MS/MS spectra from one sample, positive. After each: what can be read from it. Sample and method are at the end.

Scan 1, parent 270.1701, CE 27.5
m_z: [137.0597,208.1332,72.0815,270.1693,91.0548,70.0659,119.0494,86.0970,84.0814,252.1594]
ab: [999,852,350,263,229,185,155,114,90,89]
ann: ["C8H9O2+","C12H18NO2+ (C2H6O2 lost)","C4H10N+","C14H24NO4+ precursor","C7H7+","C4H8N+","C8H7O+","C5H12N+","C5H10N+","C14H22NO3+ (H2O lost)"]
Result: Ion C14H24NO4+, likely [M+H]+ of C14H23NO4; structure open. Likely class: Phenols.

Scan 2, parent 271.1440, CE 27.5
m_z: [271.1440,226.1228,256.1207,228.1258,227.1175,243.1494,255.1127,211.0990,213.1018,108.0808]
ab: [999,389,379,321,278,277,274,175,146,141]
ann: ["C16H19N2O2+ precursor","C15H16NO+ (CH3NO lost)","C15H16N2O2+•","C14H16N2O+•","C14H15N2O+ (C2H4O lost)","C15H19N2O+ (CO lost)","C15H15N2O2+ (CH4 lost)","C14H13NO+•","C13H13N2O+ (C3H6O lost)","C7H10N+"]
Result: Ion C16H19N2O2+, likely [M+H]+ of C16H18N2O2; structure open.

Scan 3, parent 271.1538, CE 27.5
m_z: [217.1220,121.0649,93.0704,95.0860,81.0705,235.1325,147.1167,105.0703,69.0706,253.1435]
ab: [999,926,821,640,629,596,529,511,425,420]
ann: ["C14H17O2+ (3 H2O lost)","C8H9O+","C7H9+","C7H11+","C6H9+","C14H19O3+ (2 H2O lost)","C11H15+","C8H9+","C5H9+","C14H21O4+ (H2O lost)"]
Result: Formula C14H22O5 ([M+H]+), rings plus double bonds: 4. No structure assigned.

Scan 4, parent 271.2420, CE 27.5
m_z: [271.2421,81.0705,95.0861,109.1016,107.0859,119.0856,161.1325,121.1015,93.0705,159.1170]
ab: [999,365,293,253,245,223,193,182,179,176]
ann: ["C20H31+ precursor","C6H9+","C7H11+","C8H13+","C8H11+","C9H11+","C12H17+","C9H13+","C7H9+","C12H15+"]
Result: The ion is C20H31+.

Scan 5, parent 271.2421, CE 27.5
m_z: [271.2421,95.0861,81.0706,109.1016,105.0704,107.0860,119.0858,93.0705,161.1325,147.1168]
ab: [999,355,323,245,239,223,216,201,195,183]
ann: ["C20H31+ precursor","C7H11+","C6H9+","C8H13+","C8H9+","C8H11+","C9H11+","C7H9+","C12H17+","C11H15+"]
Result: The ion is C20H31+.

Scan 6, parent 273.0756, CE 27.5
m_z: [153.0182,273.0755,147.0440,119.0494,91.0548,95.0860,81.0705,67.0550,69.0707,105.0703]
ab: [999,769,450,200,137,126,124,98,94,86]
ann: ["C7H5O4+","C15H13O5+ precursor","C9H7O2+","C8H7O+","C7H7+",null,null,null,null,null]
Result: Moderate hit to naringenin, O=C1CC(c2ccc(O)cc2)Oc2cc(O)cc(O)c21; C15H12O5 as [M+H]+. The formula is firmer than the structure. The spectrum does not separate it from Naringenin chalcone (O=C(C=Cc1ccc(O)cc1)c1c(O)cc(O)cc1O). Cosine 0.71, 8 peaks.

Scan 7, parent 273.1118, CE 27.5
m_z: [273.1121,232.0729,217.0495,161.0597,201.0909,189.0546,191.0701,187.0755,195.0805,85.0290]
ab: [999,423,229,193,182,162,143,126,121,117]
ann: ["C16H17O4+ precursor","C13H12O4+•","C12H9O4+ (C4H8 lost)","C10H9O2+","C13H13O2+ (C3H4O2 lost)","C11H9O3+ (C5H8O lost)","C11H11O3+ (C5H6O lost)","C12H11O2+ (C4H6O2 lost)","C14H11O+ (C2H6O3 lost)","C4H5O2+"]
Result: The ion is C16H17O4+.

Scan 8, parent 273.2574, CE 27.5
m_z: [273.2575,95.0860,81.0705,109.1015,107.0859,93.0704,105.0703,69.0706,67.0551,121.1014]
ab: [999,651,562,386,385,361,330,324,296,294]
ann: ["C20H33+ precursor","C7H11+","C6H9+","C8H13+","C8H11+","C7H9+","C8H9+","C5H9+","C5H7+","C9H13+"]
Result: The ion is C20H33+.

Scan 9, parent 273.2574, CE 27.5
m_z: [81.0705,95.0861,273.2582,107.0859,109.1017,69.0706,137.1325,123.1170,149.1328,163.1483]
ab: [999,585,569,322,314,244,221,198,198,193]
ann: ["C6H9+","C7H11+","C20H33+ precursor","C8H11+","C8H13+","C5H9+","C10H17+","C9H15+","C11H17+","C12H19+"]
Result: The ion is C20H33+.

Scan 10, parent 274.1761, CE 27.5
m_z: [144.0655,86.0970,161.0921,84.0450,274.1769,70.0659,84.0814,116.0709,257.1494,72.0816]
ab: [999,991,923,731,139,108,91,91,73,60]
ann: ["C6H10NO3+","C5H12N+","C6H13N2O3+","C4H6NO+","C12H24N3O4+ precursor","C4H8N+","C5H10N+","C5H10NO2+","C12H21N2O4+ (NH3 lost)","C4H10N+"]
Result: Ion C12H24N3O4+, likely [M+H]+ of C12H23N3O4; structure open.
Chance of each structure for C12H23N3O4 [M+H]+: 0.13 COC(=O)C(CCC(N)=O)NC(=O)C(N)CC(C)C (in silico); 0.05 CCC(C)C(N)C(=O)NC(CCC(N)=O)C(=O)OC (in silico); 0.82 other

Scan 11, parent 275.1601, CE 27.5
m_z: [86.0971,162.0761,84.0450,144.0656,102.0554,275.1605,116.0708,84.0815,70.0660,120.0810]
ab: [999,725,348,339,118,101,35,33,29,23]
ann: ["C5H12N+","C6H12NO4+","C4H6NO+","C6H10NO3+","C4H8NO2+","C12H23N2O5+ precursor",null,null,null,null]
Result: Ion C12H23N2O5+, likely [M+H]+ of C12H22N2O5; structure open.
Chance of each structure for C12H22N2O5 [M+H]+: 0.11 COC(=O)C(CCC(=O)O)NC(=O)C(N)CC(C)C (in silico); 0.89 other

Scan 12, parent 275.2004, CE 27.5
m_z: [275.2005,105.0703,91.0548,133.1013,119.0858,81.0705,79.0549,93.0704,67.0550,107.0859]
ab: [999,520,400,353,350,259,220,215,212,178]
ann: ["C18H27O2+ precursor","C8H9+","C7H7+","C10H13+","C9H11+","C6H9+","C6H7+","C7H9+","C5H7+","C8H11+"]
Result: The ion is C18H27O2+. Likely class: Fatty Acyls.

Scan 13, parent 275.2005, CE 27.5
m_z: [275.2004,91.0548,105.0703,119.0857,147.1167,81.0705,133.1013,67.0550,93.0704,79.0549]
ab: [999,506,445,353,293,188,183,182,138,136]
ann: ["C18H27O2+ precursor","C7H7+","C8H9+","C9H11+","C11H15+","C6H9+","C10H13+","C5H7+","C7H9+","C6H7+"]
Result: The ion is C18H27O2+.

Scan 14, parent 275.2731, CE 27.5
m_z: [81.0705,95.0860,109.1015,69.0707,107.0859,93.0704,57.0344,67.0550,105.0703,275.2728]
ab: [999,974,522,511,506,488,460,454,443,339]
ann: ["C6H9+","C7H11+","C8H13+","C5H9+","C8H11+","C7H9+",null,"C5H7+","C8H9+","C20H35+ precursor"]
Result: The ion is C20H35+.
Chance of each structure for C20H36O [M+H-H2O]+: 0.06 icosa-9,11,14-trien-8-ol, CCCCCC=CCC=CC=CC(O)CCCCCCC; 0.04 6R,7S-Epoxy-3Z,9Z-eicosadiene, CCC=CCC1OC1CC=CCCCCCCCCCC; 0.90 other

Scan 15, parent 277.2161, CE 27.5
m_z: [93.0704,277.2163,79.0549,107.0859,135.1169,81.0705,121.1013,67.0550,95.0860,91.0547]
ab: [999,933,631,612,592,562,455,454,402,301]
ann: ["C7H9+","C18H29O2+ precursor","C6H7+","C8H11+","C10H15+","C6H9+","C9H13+","C5H7+","C7H11+","C7H7+"]
Result: The ion is C18H29O2+.

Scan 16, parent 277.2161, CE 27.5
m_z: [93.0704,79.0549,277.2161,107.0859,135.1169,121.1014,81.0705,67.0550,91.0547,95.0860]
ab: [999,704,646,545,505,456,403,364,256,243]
ann: ["C7H9+","C6H7+","C18H29O2+ precursor","C8H11+","C10H15+","C9H13+","C6H9+","C5H7+","C7H7+","C7H11+"]
Result: The ion is C18H29O2+.

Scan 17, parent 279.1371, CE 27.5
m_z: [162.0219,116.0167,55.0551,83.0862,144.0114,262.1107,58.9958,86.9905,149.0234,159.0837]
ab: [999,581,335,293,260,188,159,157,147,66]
ann: ["C5H8NO3S+","C4H6NOS+","C4H7+","C6H11+","C5H6NO2S+","C11H20NO4S+ (NH3 lost)","C2H3S+","C3H3OS+","C8H5O3+","C8H15OS+"]
Result: The ion is C11H23N2O4S+.

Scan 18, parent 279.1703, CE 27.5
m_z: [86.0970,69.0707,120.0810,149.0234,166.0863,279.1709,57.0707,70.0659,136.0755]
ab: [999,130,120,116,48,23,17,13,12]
ann: ["C5H12N+","C5H9+","C8H10N+","C8H5O3+","C9H12NO2+","C15H23N2O3+ precursor",null,null,null]
Result: Ion C15H23N2O3+, likely [M+H]+ of C15H22N2O3; structure open.
Chance of each structure for C15H22N2O3 [M+H]+: 0.17 H-Ile-Phe, CCC(C)C(N)C(=O)NC(Cc1ccccc1)C(=O)O; 0.06 H-Leu-Phe-OH, CC(C)CC(N)C(=O)NC(Cc1ccccc1)C(=O)O; 0.77 other

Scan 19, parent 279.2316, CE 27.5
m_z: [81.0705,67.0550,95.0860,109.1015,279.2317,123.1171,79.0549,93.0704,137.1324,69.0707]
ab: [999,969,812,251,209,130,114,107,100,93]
ann: ["C6H9+","C5H7+","C7H11+","C8H13+","C18H31O2+ precursor","C9H15+","C6H7+","C7H9+","C10H17+","C5H9+"]
Result: The ion is C18H31O2+.

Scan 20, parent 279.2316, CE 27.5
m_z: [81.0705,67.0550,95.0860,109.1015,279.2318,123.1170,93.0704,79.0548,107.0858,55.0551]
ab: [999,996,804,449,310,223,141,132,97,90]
ann: ["C6H9+","C5H7+","C7H11+","C8H13+","C18H31O2+ precursor","C9H15+","C7H9+","C6H7+","C8H11+","C4H7+"]
Result: The ion is C18H31O2+.

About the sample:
Source given for the study: Portulaca oleracea
Instrument: Q Exactive
Data set: Reference metabolome of Portulaca oleracea, several tissues, redundant spectra removed
